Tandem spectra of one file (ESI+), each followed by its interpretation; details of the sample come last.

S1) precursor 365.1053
97.0294 1 C5H5O2+
110.0614 1
130.0876 1
136.0762 2
137.0816 1
144.0645 1
156.0754 2
157.0634 1
158.9975 1
159.0789 1
163.9693 1
165.0557 2 C9H9O3+
182.0785 1
185.0416 2 C6H10NaO5+
187.0588 1 C6H12NaO5+
199.9930 1
200.0447 1
203.0521 14 C6H12NaO6+
204.0559 1
209.0162 1
210.0659 1
217.0678 1 C7H14NaO6+
219.0141 1
249.0239 1
265.1202 1
305.0839 3 C10H18NaO9+
347.0979 1
365.1052 100 precursor
Result: C12H22NaO11+; most likely C12H22O11 as [M+Na]+. No structure assigned. Likely class: Organooxygen compounds. (p = 0.90). Elutes at 0.3 min.

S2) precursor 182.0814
77.0390 7 C6H5+ phenyl
84.9617 4
91.0549 100 C7H7+ benzyl/tropylium
92.0589 9
95.0500 40 C6H7O+ (*c1ccc(O)cc1)
103.0547 6
107.0496 20 C7H7O+ hydroxybenzyl
109.0646 5
118.0648 10
119.0497 52 C8H7O+
123.0448 45 C7H7O2+
124.0482 4
136.0760 53 C8H10NO+ tyrosine immonium
137.0798 4
147.0449 8
Result: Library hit: Tyrosine; C9H11NO3; [M+H]+; NC(Cc1ccc(O)cc1)C(=O)O. Belongs to Carboxylic acids and derivatives. Elutes at 0.3 min.

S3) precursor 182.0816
65.0409 4
77.0388 7 C6H5+ phenyl
84.9617 8
91.0546 100 C7H7+ benzyl/tropylium
92.0580 9
95.0494 44 C6H7O+ (*c1ccc(O)cc1)
96.0525 5
97.9679 8
103.0538 5
107.0490 15 C7H7O+ hydroxybenzyl
109.0653 4
118.0654 11
119.0491 49 C8H7O+
120.0546 12
123.0449 54 C7H7O2+
136.0757 63 C8H10NO+ tyrosine immonium
137.0786 8
147.0424 5
Result: Neutral formula C9H11NO3 ([M+H]+); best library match Tyrosine, SMILES NC(Cc1ccc(O)cc1)C(=O)O. Belongs to Organic acids and derivatives > Carboxylic acids and derivatives. Elutes at 0.3 min.

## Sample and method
Species: Acinonyx jubatus
MS platform: maXis
Study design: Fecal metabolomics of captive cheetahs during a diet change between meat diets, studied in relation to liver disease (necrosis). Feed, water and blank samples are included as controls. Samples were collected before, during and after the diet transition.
Material: feces
Method: C18 positive ESI maXis
Treatment: original diet (Special Beef)
Health: healthy
Dataset: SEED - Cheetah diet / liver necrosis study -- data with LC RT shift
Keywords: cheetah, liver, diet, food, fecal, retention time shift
